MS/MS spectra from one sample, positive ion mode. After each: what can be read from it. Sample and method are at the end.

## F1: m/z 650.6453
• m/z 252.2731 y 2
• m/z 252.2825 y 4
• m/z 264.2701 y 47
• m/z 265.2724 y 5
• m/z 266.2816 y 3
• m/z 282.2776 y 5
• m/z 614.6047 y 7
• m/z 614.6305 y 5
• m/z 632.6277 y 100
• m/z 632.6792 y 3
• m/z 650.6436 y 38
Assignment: [M+H]+ of Cer 18:1;O2/24:0, C42H83NO3 (rule-based lipid annotation). Retention 8.4 min.
Assigned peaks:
- 650.6436 C42H84NO3+ (precursor)
- 264.2701 C18H34N+

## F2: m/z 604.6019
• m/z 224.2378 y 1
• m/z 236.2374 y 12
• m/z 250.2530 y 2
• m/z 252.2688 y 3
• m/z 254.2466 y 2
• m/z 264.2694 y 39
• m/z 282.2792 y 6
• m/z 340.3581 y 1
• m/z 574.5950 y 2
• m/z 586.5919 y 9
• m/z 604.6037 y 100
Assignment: The ion is C40H78NO2+. Class: Sphingolipids. Confidence 1.00. Retention 8.5 min.
Assigned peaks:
- 604.6037 C40H78NO2+ (precursor)
- 586.5919 C40H76NO+
- 574.5950 C39H76NO+
- 282.2792 C18H36NO+
- 264.2694 C18H34N+
- 252.2688 C17H34N+
- 250.2530 C17H32N+
- 236.2374 C16H30N+

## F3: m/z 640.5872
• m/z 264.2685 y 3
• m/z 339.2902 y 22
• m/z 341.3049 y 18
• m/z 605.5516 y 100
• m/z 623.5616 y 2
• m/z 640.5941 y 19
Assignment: [M+NH4]+ of DG 18:0_18:1, C39H74O5 (rule-based lipid annotation). Retention 8.5 min.
Assigned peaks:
- 640.5941 C39H78NO5+ (precursor)
- 605.5516 C39H73O4+
- 341.3049 C21H41O3+
- 339.2902 C21H39O3+

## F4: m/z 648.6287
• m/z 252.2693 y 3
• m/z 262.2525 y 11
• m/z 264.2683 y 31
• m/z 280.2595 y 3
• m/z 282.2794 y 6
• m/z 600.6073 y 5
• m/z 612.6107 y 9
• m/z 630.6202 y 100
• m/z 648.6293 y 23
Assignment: Cer 42:2;O2, C42H81NO3, [M+H]+; ceramide by its class-specific fragments. Only the total of carbons and double bonds is known. Retention 8.5 min.
Assigned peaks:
- 648.6293 C42H82NO3+ (precursor)
- 630.6202 C42H80NO2+
- 612.6107 C42H78NO+
- 600.6073 C41H78NO+
- 282.2794 C18H36NO+
- 264.2683 C18H34N+
- 262.2525 C18H32N+

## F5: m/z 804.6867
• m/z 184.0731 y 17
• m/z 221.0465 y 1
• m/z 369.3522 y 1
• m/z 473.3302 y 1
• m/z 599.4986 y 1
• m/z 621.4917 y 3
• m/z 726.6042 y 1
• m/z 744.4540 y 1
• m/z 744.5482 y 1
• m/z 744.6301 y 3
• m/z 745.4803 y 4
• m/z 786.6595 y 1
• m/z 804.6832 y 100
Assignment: Level 3: PC O-38:0 | C46H94NO7P | [M+H]+. Retention 8.5 min.
Assigned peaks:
- 804.6832 C46H95NO7P+ (precursor)
- 744.6301 C43H87NO6P+
- 369.3522 C27H45+
- 184.0731 C5H15NO4P+

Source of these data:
Species: Homo sapiens
Material: plasma
Method: QTOF positive mode
Data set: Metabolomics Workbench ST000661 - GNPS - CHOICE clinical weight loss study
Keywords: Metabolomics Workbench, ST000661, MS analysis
